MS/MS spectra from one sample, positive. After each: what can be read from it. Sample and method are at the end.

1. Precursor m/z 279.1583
MZ 81.0287 INT 4 / MZ 93.0452 INT 5 / MZ 105.0735 INT 4 / MZ 111.0892 INT 5 / MZ 121.0276 INT 19 [C7H5O2+] / MZ 122.0848 INT 4 / MZ 149.0234 INT 100 [C8H5O3+] / MZ 150.0261 INT 19 / MZ 151.0276 INT 4 / MZ 196.1759 INT 5
ID: Ion C16H23O4+, likely [M+H]+ of C16H22O4; structure open. Likely class: Benzene and substituted derivatives. Retention 424 s.
Chance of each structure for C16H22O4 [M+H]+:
- Dibutyl phthalate, CCCCOC(=O)c1ccccc1C(=O)OCCCC (26%)
- Diisobutyl phthalate, CC(C)COC(=O)c1ccccc1C(=O)OCC(C)C (3%)
- none of these (71%)

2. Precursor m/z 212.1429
MZ 91.0521 INT 8 / MZ 93.0579 INT 12 [C6H7N+•] / MZ 119.0747 INT 8 / MZ 120.0803 INT 100 [C8H10N+ (C7H8 lost)] / MZ 135.1053 INT 9 / MZ 168.0781 INT 14 / MZ 169.0865 INT 22 / MZ 170.0959 INT 21 [C12H12N+ (C3H6 lost)] / MZ 171.0978 INT 8 / MZ 212.1436 INT 34 [C15H18N+ precursor]
ID: Ion C15H18N+, likely [M+H]+ of C15H17N; structure open. Likely class: Benzene and substituted derivatives. Retention 424 s.
Chance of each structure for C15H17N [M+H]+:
- N-phenyl-4-propan-2-ylaniline, CC(C)c1ccc(Nc2ccccc2)cc1 (15%)
- none of these (85%)

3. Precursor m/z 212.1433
MZ 90.9020 INT 19 / MZ 92.0488 INT 18 [C6H6N+] / MZ 93.0591 INT 11 / MZ 120.0805 INT 100 [C8H10N+ (C7H8 lost)] / MZ 121.0844 INT 19 / MZ 168.0833 INT 15 / MZ 169.0886 INT 28 [C12H11N+•] / MZ 170.0962 INT 52 [C12H12N+ (C3H6 lost)] / MZ 171.0985 INT 19 / MZ 212.1444 INT 42 [C15H18N+ precursor]
ID: Ion C15H18N+, likely [M+H]+ of C15H17N; structure open. Retention 426 s.

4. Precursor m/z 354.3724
MZ 86.0954 INT 3 [C5H12N+] / MZ 88.0748 INT 5 [C4H10NO+] / MZ 102.0924 INT 6 / MZ 114.0928 INT 3 / MZ 121.1027 INT 3 / MZ 149.1304 INT 3 / MZ 158.1553 INT 7 / MZ 284.2949 INT 48 [C18H38NO+ (C5H10 lost)] / MZ 285.2968 INT 7 / MZ 354.3724 INT 100 [C23H48NO+ precursor]
ID: Ion C23H48NO+, likely [M+H]+ of C23H47NO; structure open. Likely class: Fatty Acyls. Retention 586 s.
Chance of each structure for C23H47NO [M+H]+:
- amylamine-C18:0, CCCCCCCCCCCCCCCCCC(=O)NCCCCC (7%)
- N-(3-methylbutyl)octadecanamide, CCCCCCCCCCCCCCCCCC(=O)NCCC(C)C (7%)
- none of these (86%)

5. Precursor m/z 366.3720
MZ 101.0614 INT 7 / MZ 125.9367 INT 7 / MZ 137.1287 INT 7 / MZ 149.0954 INT 7 / MZ 200.7857 INT 7 / MZ 279.1404 INT 7 / MZ 284.1789 INT 8 / MZ 284.2943 INT 100 [C18H38NO+ (C6H10 lost)] / MZ 285.2980 INT 29 / MZ 366.3714 INT 36 [C24H48NO+ precursor]
ID: The ion is C24H48NO+. Retention 591 s.

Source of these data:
Acquired on: maXis
Run details: material: 137 standards mixture; method: maXis, positive mode; run type: standard; dose: 10nM
Data set: 137 Standards maXis No Background Positive
Accession: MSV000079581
